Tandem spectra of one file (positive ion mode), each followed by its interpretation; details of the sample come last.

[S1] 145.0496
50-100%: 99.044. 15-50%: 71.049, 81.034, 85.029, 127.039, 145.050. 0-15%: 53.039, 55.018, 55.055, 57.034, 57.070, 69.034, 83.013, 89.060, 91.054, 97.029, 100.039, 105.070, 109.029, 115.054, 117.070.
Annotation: Level 3: related to the [M+H-H2O]+ ion of Monomethyl glutaric acid, COC(=O)CCCC(=O)O, with +O (+15.9949 Da). 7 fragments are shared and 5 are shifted. Ion formula C6H9O4+. Treat the relationship as a lead only. Observed at 3 s.
Peaks: 53.039 = C4H5+ (C2H4O4 lost); 55.018 = C3H3O+ (C3H6O3 lost); 55.055 = C4H7+ (C2H2O4 lost); 57.034 = C3H5O+ (C3H4O3 lost); 69.034 = C4H5O+ (C2H4O3 lost); 71.049 = C4H7O+ (C2H2O3 lost); 81.034 = C5H5O+ (CH2O2 + H2O lost); 85.029 = C4H5O2+ (C2H4O2 lost); 97.029 = C5H5O2+ (CH4O2 lost); 99.044 = C5H7O2+ (CH2O2 lost); 127.039 = C6H7O3+ (H2O lost); 145.050 = C6H9O4+ (precursor)

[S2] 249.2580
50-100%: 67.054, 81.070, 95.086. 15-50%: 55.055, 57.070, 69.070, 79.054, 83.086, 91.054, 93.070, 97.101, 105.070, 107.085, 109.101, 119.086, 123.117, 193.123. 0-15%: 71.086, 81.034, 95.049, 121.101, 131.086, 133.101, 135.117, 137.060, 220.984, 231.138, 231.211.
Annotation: The ion is C18H33+. Observed at 9 s.
Peaks: 55.055 = C4H7+ (C14H26 lost); 57.070 = C4H9+ (C14H24 lost); 67.054 = C5H7+ (C13H26 lost); 69.070 = C5H9+ (C13H24 lost); 71.086 = C5H11+ (C13H22 lost); 79.054 = C6H7+ (C12H26 lost); 81.070 = C6H9+ (C12H24 lost); 83.086 = C6H11+ (C12H22 lost); 93.070 = C7H9+ (C11H24 lost); 95.086 = C7H11+ (C11H22 lost); 97.101 = C7H13+ (C11H20 lost); 107.085 = C8H11+ (C10H22 lost); 109.101 = C8H13+ (C10H20 lost); 121.101 = C9H13+ (C9H20 lost); 123.117 = C9H15+ (C9H18 lost); 135.117 = C10H15+ (C8H18 lost)

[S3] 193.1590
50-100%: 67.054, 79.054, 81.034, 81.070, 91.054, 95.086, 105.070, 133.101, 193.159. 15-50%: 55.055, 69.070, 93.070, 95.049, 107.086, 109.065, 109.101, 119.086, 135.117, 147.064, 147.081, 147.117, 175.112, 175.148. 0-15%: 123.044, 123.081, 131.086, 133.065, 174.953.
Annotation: The ion is C13H21O+. Observed at 10 s.
Peaks: 55.055 = C4H7+ (C9H14O lost); 67.054 = C5H7+ (C8H14O lost); 69.070 = C5H9+ (C8H12O lost); 79.054 = C6H7+ (C7H14O lost); 81.034 = C5H5O+ (C8H16 lost); 81.070 = C6H9+ (C7H12O lost); 91.054 = C7H7+ (C6H14O lost); 93.070 = C7H9+ (C6H12O lost); 95.049 = C6H7O+ (C7H14 lost); 95.086 = C7H11+ (C6H10O lost); 105.070 = C8H9+ (C5H12O lost); 107.086 = C8H11+ (C5H10O lost); 109.065 = C7H9O+ (C6H12 lost); 109.101 = C8H13+ (C5H8O lost); 119.086 = C9H11+ (C4H10O lost); 123.081 = C8H11O+ (C5H10 lost); 131.086 = C10H11+ (C3H10O lost); 133.101 = C10H13+ (C3H8O lost); 135.117 = C10H15+ (C3H6O lost); 147.117 = C11H15+ (C2H6O lost); 175.148 = C13H19+ (H2O lost); 193.159 = C13H21O+ (precursor)

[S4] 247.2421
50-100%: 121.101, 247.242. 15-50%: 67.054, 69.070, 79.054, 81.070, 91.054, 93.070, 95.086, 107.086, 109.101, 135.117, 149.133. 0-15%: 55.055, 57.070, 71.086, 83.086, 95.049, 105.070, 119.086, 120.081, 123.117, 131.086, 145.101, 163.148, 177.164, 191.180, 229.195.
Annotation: Formula only (level 4): ion C18H31+; adduct uncertain. Observed at 11 s.
Peaks: 55.055 = C4H7+ (C14H24 lost); 57.070 = C4H9+ (C14H22 lost); 67.054 = C5H7+ (C13H24 lost); 69.070 = C5H9+ (C13H22 lost); 71.086 = C5H11+ (C13H20 lost); 79.054 = C6H7+ (C12H24 lost); 81.070 = C6H9+ (C12H22 lost); 83.086 = C6H11+ (C12H20 lost); 91.054 = C7H7+ (C11H24 lost); 93.070 = C7H9+ (C11H22 lost); 95.086 = C7H11+ (C11H20 lost); 105.070 = C8H9+ (C10H22 lost); 107.086 = C8H11+ (C10H20 lost); 109.101 = C8H13+ (C10H18 lost); 119.086 = C9H11+ (C9H20 lost); 121.101 = C9H13+ (C9H18 lost); 123.117 = C9H15+ (C9H16 lost); 135.117 = C10H15+ (C8H16 lost); 149.133 = C11H17+ (C7H14 lost); 163.148 = C12H19+ (C6H12 lost); 177.164 = C13H21+ (C5H10 lost); 191.180 = C14H23+ (C4H8 lost); 247.242 = C18H31+ (precursor)

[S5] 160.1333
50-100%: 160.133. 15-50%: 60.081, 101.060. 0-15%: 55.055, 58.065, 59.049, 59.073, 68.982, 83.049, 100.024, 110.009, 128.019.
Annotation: The ion is C8H18NO2+. Observed at 17 s.
Peaks: 55.055 = C4H7+ (C4H11NO2 lost); 58.065 = C3H8N+ (C5H10O2 lost); 59.049 = C3H7O+ (C5H11NO lost); 60.081 = C3H10N+ (C5H8O2 lost); 83.049 = C5H7O+ (C3H11NO lost); 101.060 = C5H9O2+ (C3H9N lost); 160.133 = C8H18NO2+ (precursor)

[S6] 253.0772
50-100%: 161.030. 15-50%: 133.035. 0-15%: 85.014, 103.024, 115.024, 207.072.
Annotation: No annotation. Observed at 20 s.

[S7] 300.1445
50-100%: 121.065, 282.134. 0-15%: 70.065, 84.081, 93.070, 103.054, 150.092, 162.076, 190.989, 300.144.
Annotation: Likely formula C14H21NO6 ([M+H]+, ion C14H22NO6+). Observed at 24 s.
Peaks: 70.065 = C4H8N+; 84.081 = C5H10N+; 93.070 = C7H9+; 103.054 = C8H7+ (C6H15NO6 lost); 121.065 = C8H9O+ (C6H13NO5 lost); 150.092 = C9H12NO+ (C5H10O5 lost); 162.076 = C6H12NO4+ (C8H10O2 lost); 282.134 = C14H20NO5+ (H2O lost); 300.144 = C14H22NO6+ (precursor)
Candidates for C14H21NO6 [M+H]+, with the chance of each: Oc1ccc(CCNCC2(O)OCC(O)C(O)C2O)cc1 (in silico), p=6%; OCC1OC(O)(CNCCc2ccc(O)cc2)C(O)C1O (in silico), p=5%; something else, p=89%

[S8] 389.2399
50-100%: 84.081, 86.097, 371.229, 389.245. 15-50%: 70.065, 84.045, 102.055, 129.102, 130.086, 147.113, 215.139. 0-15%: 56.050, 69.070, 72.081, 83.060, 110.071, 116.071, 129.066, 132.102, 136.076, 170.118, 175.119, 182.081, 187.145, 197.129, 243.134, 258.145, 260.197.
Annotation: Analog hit: glutaminylleucyllysine | CC(C)CC(NC(=O)C(N)CCC(N)=O)C(=O)NC(CCCCN)C(=O)O | [M+H]+ | delta +0.9840 | +O -HN. 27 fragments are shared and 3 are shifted. Likely C17H32N4O6, observed as [M+H]+. Suggests NH replaced by O (such as amide to acid). Treat the relationship as a lead only. Observed at 25 s.
Peaks: 70.065 = C4H8N+; 72.081 = C4H10N+; 83.060 = C4H7N2+; 84.045 = C4H6NO+; 84.081 = C5H10N+; 86.097 = C5H12N+; 102.055 = C4H8NO2+; 110.071 = C5H8N3+; 116.071 = C5H10NO2+; 129.066 = C5H9N2O2+; 129.102 = C6H13N2O+; 130.086 = C6H12NO2+; 147.113 = C6H15N2O2+; 170.118 = C9H16NO2+; 175.119 = C6H15N4O2+; 187.145 = C9H19N2O2+; 197.129 = C10H17N2O2+ (C7H16N2O4 lost); 215.139 = C10H19N2O3+ (C7H14N2O3 lost); 243.134 = C11H19N2O4+ (C6H14N2O2 lost); 258.145 = C11H20N3O4+ (C6H13NO2 lost); 260.197 = C12H26N3O3+ (C5H7NO3 lost); 371.229 = C17H31N4O5+ (H2O lost)

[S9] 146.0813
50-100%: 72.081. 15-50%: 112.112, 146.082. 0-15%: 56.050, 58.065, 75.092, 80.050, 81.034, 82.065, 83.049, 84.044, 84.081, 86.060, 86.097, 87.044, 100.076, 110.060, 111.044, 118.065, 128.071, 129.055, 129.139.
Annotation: Tentative composition C6H12NO3+. Observed at 30 s.
Peaks: 56.050 = C3H6N+ (C3H6O3 lost); 58.065 = C3H8N+ (C3H4O3 lost); 72.081 = C4H10N+ (C2H2O3 lost); 80.050 = C5H6N+ (CH6O3 lost); 81.034 = C5H5O+ (CH7NO2 lost); 82.065 = C5H8N+ (CH2O2 + H2O lost); 83.049 = C5H7O+ (CH5NO2 lost); 84.044 = C4H6NO+ (C2H6O2 lost); 84.081 = C5H10N+ (CH2O3 lost); 86.060 = C4H8NO+ (C2H4O2 lost); 87.044 = C4H7O2+ (C2H5NO lost); 100.076 = C5H10NO+ (CH2O2 lost); 110.060 = C6H8NO+ (2 H2O lost); 111.044 = C6H7O2+ (H2O + NH3 lost); 128.071 = C6H10NO2+ (H2O lost); 129.055 = C6H9O3+ (NH3 lost); 146.082 = C6H12NO3+ (precursor)

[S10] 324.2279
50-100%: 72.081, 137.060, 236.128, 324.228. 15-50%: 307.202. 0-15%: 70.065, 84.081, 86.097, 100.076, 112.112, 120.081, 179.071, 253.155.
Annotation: Likely formula C17H29N3O3 ([M+H]+, ion C17H30N3O3+). Class: Phenols. Observed at 31 s.
Peaks: 70.065 = C4H8N+; 72.081 = C4H10N+; 84.081 = C5H10N+; 86.097 = C5H12N+; 100.076 = C5H10NO+; 112.112 = C7H14N+; 120.081 = C8H10N+; 137.060 = C8H9O2+ (C9H21N3O lost); 179.071 = C10H11O3+ (C7H19N3 lost); 236.128 = C13H18NO3+ (C4H12N2 lost); 253.155 = C13H21N2O3+ (C4H9N lost); 307.202 = C17H27N2O3+ (NH3 lost); 324.228 = C17H30N3O3+ (precursor)
Candidates for C17H29N3O3 [M+H]+, with the chance of each: COc1cc(CCC(=O)NCCCNCCCCN)ccc1O (in silico), p=19%; COc1cc(CCC(=O)NCCCCNCCCN)ccc1O (in silico), p=3%; something else, p=78%

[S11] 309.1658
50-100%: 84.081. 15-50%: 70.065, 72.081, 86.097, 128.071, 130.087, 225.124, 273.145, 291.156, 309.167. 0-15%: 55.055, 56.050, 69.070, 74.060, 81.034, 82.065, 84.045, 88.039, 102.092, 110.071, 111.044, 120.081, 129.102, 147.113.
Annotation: Likely formula C12H24N2O7 ([M+H]+, ion C12H25N2O7+). Class: Carboxylic acids and derivatives. Observed at 32 s.
Peaks: 55.055 = C4H7+; 56.050 = C3H6N+; 69.070 = C5H9+; 70.065 = C4H8N+; 72.081 = C4H10N+; 74.060 = C3H8NO+; 81.034 = C5H5O+; 82.065 = C5H8N+; 84.045 = C4H6NO+; 84.081 = C5H10N+; 86.097 = C5H12N+; 88.039 = C3H6NO2+; 102.092 = C5H12NO+; 111.044 = C6H7O2+ (C6H18N2O5 lost); 120.081 = C8H10N+ (C4H15NO7 lost); 128.071 = C6H10NO2+ (C6H15NO5 lost); 129.102 = C6H13N2O+ (C6H12O6 lost); 130.087 = C6H12NO2+ (C6H13NO5 lost); 147.113 = C6H15N2O2+ (C6H10O5 lost); 225.124 = C11H17N2O3+ (CH8O4 lost); 273.145 = C12H21N2O5+ (2 H2O lost); 291.156 = C12H23N2O6+ (H2O lost); 309.167 = C12H25N2O7+ (precursor)
Candidates for C12H24N2O7 [M+H]+, with the chance of each: fructosyl-lysine, NC(CCCCNCC(=O)C(O)C(O)C(O)CO)C(=O)O, p=23%; NCCCCC(NCC(=O)C(O)C(O)C(O)CO)C(=O)O, p=11%; NCCCCC(NCC1(O)OC(CO)C(O)C1O)C(=O)O, p=4%; NCCCCC(NCC1(O)OCC(O)C(O)C1O)C(=O)O, p=4%; something else, p=58%

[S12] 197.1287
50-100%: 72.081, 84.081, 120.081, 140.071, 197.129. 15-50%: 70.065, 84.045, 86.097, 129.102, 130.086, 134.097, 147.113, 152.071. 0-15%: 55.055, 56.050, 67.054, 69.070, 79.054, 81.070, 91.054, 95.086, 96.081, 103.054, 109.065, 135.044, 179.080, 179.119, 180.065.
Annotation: Tentative composition C10H17N2O2+. Observed at 32 s.
Peaks: 55.055 = C4H7+ (C6H10N2O2 lost); 56.050 = C3H6N+ (C7H11NO2 lost); 67.054 = C5H7+ (C5H10N2O2 lost); 69.070 = C5H9+ (C5H8N2O2 lost); 70.065 = C4H8N+ (C6H9NO2 lost); 72.081 = C4H10N+ (C6H7NO2 lost); 79.054 = C6H7+ (C4H10N2O2 lost); 81.070 = C6H9+ (C4H8N2O2 lost); 84.045 = C4H6NO+ (C6H11NO lost); 84.081 = C5H10N+ (C5H7NO2 lost); 86.097 = C5H12N+ (C5H5NO2 lost); 91.054 = C7H7+ (C3H10N2O2 lost); 95.086 = C7H11+ (C3H6N2O2 lost); 96.081 = C6H10N+ (C4H7NO2 lost); 103.054 = C8H7+ (C2H10N2O2 lost); 109.065 = C7H9O+ (C3H8N2O lost); 120.081 = C8H10N+ (C2H7NO2 lost); 129.102 = C6H13N2O+ (C4H4O lost); 130.086 = C6H12NO2+ (C4H5N lost); 134.097 = C9H12N+ (CH5NO2 lost); 140.071 = C7H10NO2+ (C3H7N lost); 147.113 = C6H15N2O2+ (C4H2 lost); 152.071 = C8H10NO2+ (C2H7N lost); 179.119 = C10H15N2O+ (H2O lost); 197.129 = C10H17N2O2+ (precursor)

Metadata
Source: Mus musculus
Acquired on: Q Exactive
Method: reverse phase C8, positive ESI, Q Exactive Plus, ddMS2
Treatment: Trypanosoma cruzi infection
Time: 12 days post infection
Material: colon contents
Study: Mice GIMap Large-Intestine Positive
